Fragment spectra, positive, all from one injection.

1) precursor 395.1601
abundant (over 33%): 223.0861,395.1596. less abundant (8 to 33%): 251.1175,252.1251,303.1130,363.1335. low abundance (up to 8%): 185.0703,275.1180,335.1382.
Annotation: Ion C22H23N2O5+, likely [M+H]+ of C22H22N2O5; structure open. Observed at 1.9 min.
Peak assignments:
  m/z 185.0703 C11H9N2O+
  m/z 223.0861 C14H11N2O+
  m/z 251.1175 C16H15N2O+
  m/z 252.1251 C16H16N2O+•
  m/z 275.1180 C18H15N2O+
  m/z 303.1130 C19H15N2O2+ (C3H8O3 lost)
  m/z 363.1335 C21H19N2O4+ (CH4O lost)
  m/z 395.1596 precursor

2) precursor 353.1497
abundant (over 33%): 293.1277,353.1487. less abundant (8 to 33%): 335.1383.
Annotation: Composition C20H21N2O4+; not identified further. Observed at 1.9 min.
Peak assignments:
  m/z 293.1277 C18H17N2O2+ (C2H4O2 lost)
  m/z 335.1383 C20H19N2O3+ (H2O lost)
  m/z 353.1487 precursor
Ranked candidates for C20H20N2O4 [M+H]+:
  0.28 Nareline, CC=C1C2CC3C4=Nc5ccccc5C4(C2C(=O)OC)C2C(O)ON3C12
  0.08 Cyclopiamide B, CC(CC(=O)O)N1C(=O)c2c(cc3cccc4c3c2C(=O)N4C)C1(C)C
  0.64 other

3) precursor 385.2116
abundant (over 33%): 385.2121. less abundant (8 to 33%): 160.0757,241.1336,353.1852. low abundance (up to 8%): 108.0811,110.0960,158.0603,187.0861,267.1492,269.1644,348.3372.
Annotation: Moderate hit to Isorhynchophylline, CCC1CN2CCC3(C(=O)Nc4ccccc43)C2CC1C(=COC)C(=O)OC; C22H28N2O4 as [M+H]+. The formula is firmer than the structure. Observed at 1.9 min.
Peak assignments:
  m/z 108.0811 C7H10N+
  m/z 110.0960 C7H12N+
  m/z 158.0603 C10H8NO+
  m/z 160.0757 C10H10NO+
  m/z 187.0861 C11H11N2O+
  m/z 241.1336 C15H17N2O+
  m/z 267.1492 C17H19N2O+
  m/z 269.1644 C17H21N2O+
  m/z 353.1852 C21H25N2O3+ (CH4O lost)
  m/z 385.2121 precursor

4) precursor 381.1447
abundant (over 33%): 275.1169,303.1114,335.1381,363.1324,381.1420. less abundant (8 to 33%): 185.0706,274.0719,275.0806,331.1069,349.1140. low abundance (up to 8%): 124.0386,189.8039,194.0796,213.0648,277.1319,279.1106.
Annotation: Ion C21H21N2O5+, likely [M+H]+ of C21H20N2O5; structure open. Observed at 2.0 min.
Peak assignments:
  m/z 124.0386 C6H6NO2+
  m/z 185.0706 C11H9N2O+
  m/z 213.0648 C12H9N2O2+
  m/z 274.0719 C14H12NO5+
  m/z 275.0806 C17H11N2O2+
  m/z 275.1169 C18H15N2O+
  m/z 303.1114 C19H15N2O2+ (C2H6O3 lost)
  m/z 331.1069 C20H15N2O3+ (CH6O2 lost)
  m/z 335.1381 C20H19N2O3+ (CH2O2 lost)
  m/z 363.1324 C21H19N2O4+ (H2O lost)
  m/z 381.1420 precursor

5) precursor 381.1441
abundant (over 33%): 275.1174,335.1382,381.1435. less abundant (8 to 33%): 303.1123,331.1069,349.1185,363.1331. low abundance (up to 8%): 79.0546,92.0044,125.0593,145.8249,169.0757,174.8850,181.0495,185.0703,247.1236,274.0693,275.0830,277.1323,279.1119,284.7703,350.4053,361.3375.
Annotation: Ion C21H21N2O5+, likely [M+H]+ of C21H20N2O5; structure open. Observed at 1.9 min.
Peak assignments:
  m/z 79.0546 C6H7+
  m/z 125.0593 C7H9O2+
  m/z 169.0757 C11H9N2+
  m/z 181.0495 C9H9O4+
  m/z 185.0703 C11H9N2O+
  m/z 247.1236 C17H15N2+
  m/z 275.1174 C18H15N2O+
  m/z 277.1323 C18H17N2O+
  m/z 279.1119 C17H15N2O2+
  m/z 303.1123 C19H15N2O2+ (C2H6O3 lost)
  m/z 331.1069 C20H15N2O3+ (CH6O2 lost)
  m/z 335.1382 C20H19N2O3+ (CH2O2 lost)
  m/z 349.1185 C20H17N2O4+ (CH4O lost)
  m/z 363.1331 C21H19N2O4+ (H2O lost)
  m/z 381.1435 precursor

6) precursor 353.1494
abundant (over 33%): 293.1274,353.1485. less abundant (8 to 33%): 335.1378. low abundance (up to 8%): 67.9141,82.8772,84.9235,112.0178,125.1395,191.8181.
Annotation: Composition C20H21N2O4+; not identified further. Observed at 2.0 min.
Peak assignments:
  m/z 293.1274 C18H17N2O2+ (C2H4O2 lost)
  m/z 335.1378 C20H19N2O3+ (H2O lost)
  m/z 353.1485 precursor
Ranked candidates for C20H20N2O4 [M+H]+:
  0.22 Cyclopiamide B, CC(CC(=O)O)N1C(=O)c2c(cc3cccc4c3c2C(=O)N4C)C1(C)C
  0.78 other

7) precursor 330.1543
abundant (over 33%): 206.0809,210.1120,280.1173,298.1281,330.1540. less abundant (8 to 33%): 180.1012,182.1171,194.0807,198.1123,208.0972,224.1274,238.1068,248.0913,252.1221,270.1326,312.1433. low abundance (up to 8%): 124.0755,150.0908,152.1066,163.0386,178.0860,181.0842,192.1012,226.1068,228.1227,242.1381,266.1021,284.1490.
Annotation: Ion C15H24NO7+, likely [M+H]+ of C15H23NO7; structure open. Observed at 1.9 min.
Peak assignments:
  m/z 124.0755 C7H10NO+
  m/z 152.1066 C9H14NO+
  m/z 163.0386 C9H7O3+
  m/z 178.0860 C10H12NO2+
  m/z 180.1012 C10H14NO2+
  m/z 182.1171 C10H16NO2+
  m/z 192.1012 C11H14NO2+
  m/z 194.0807 C10H12NO3+
  m/z 198.1123 C10H16NO3+
  m/z 208.0972 C11H14NO3+
  m/z 210.1120 C11H16NO3+
  m/z 224.1274 C12H18NO3+
  m/z 226.1068 C11H16NO4+
  m/z 228.1227 C11H18NO4+
  m/z 238.1068 C12H16NO4+ (C3H8O3 lost)
  m/z 242.1381 C12H20NO4+ (C3H4O3 lost)
  m/z 248.0913 C13H14NO4+ (C2H10O3 lost)
  m/z 252.1221 C13H18NO4+ (C2H6O3 lost)
  m/z 266.1021 C13H16NO5+ (C2H8O2 lost)
  m/z 270.1326 C13H20NO5+ (C2H4O2 lost)
  m/z 280.1173 C14H18NO5+ (CH6O2 lost)
  m/z 284.1490 C14H22NO5+ (CH2O2 lost)
  m/z 298.1281 C14H20NO6+ (CH4O lost)
  m/z 312.1433 C15H22NO6+ (H2O lost)
  m/z 330.1540 precursor

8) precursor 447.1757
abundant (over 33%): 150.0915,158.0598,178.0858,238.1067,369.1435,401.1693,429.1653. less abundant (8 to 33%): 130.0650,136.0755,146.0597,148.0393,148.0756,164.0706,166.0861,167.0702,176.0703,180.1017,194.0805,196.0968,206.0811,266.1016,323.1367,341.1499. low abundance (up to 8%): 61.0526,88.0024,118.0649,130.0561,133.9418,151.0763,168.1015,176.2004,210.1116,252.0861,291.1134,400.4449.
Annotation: Ion C22H27N2O8+, likely [M+H]+ of C22H26N2O8; structure open. Observed at 2.0 min.
Peak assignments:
  m/z 88.0024 C2H2NO3+
  m/z 118.0649 C8H8N+
  m/z 130.0650 C9H8N+
  m/z 136.0755 C8H10NO+
  m/z 146.0597 C9H8NO+
  m/z 148.0393 C8H6NO2+
  m/z 148.0756 C9H10NO+
  m/z 150.0915 C9H12NO+
  m/z 158.0598 C10H8NO+
  m/z 164.0706 C9H10NO2+
  m/z 166.0861 C9H12NO2+
  m/z 167.0702 C9H11O3+
  m/z 168.1015 C9H14NO2+
  m/z 176.0703 C10H10NO2+
  m/z 178.0858 C10H12NO2+
  m/z 180.1017 C10H14NO2+
  m/z 194.0805 C10H12NO3+
  m/z 196.0968 C10H14NO3+
  m/z 206.0811 C11H12NO3+
  m/z 210.1116 C11H16NO3+
  m/z 238.1067 C12H16NO4+
  m/z 252.0861 C12H14NO5+
  m/z 266.1016 C13H16NO5+
  m/z 341.1499 C19H21N2O4+
  m/z 369.1435 C20H21N2O5+ (C2H6O3 lost)
  m/z 401.1693 C21H25N2O6+ (CH2O2 lost)
  m/z 429.1653 C22H25N2O7+ (H2O lost)
Ranked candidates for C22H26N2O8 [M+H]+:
  0.11 COC=C(C(=O)OC)C1CC(=O)N(CCC2(O)C(=O)Nc3ccccc32)CC1CC(=O)O (in silico)
  0.08 COC(=O)CC1=CN(CCC2(O)C(=O)Nc3ccccc32)CC(CC(=O)O)C1CC(=O)O (in silico)
  0.81 other

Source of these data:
Mass spectrometer: LTQ Orbitrap
Study design: A collection of pure natural compounds isolated from plants by a company, analysed by MS/MS for a spectral library. There is no experimental comparison between groups.
This injection: material: pure plant-isolated natural compound; run type: standard; method: positive mode, LTQ Orbitrap
Study: MSMS-Chooser-[PF017811-01]
Accession: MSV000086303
